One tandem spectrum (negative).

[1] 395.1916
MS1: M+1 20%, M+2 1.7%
59.0137, 33 = C2H3O2-; 68.9958, 14; 71.0137, 33 = C3H3O2-; 75.0089, 12 = C2H3O3-; 81.0348, 20 = C5H5O-; 101.0243, 22 = C4H5O3-; 109.0297, 35 = C6H5O2-; 115.9994, 12; 137.0244, 54 = C7H5O3-; 138.0322, 67 = C7H6O3-•; 139.0397, 100 = C7H7O3-; 161.0467, 19; 198.0537, 23 = C9H10O5-•; 199.0609, 34 = C9H11O5- loss of C8H20O5; 219.2453, 15; 223.0293, 14; 278.0229, 13; 349.1854, 17; 370.8396, 13; 380.1641, 15
ID: Ion formula C17H31O10-; adduct and structure open. Confidence 0.97. Retention time: 4.4 min. Collision energy 60.

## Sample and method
MS platform: Thermo Q Exactive Orbitrap
Preparation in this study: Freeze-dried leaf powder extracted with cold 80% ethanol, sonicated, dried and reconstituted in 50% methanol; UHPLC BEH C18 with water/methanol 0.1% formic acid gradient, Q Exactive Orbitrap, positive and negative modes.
Run type: pooled QC
Method: negative mode
Sample: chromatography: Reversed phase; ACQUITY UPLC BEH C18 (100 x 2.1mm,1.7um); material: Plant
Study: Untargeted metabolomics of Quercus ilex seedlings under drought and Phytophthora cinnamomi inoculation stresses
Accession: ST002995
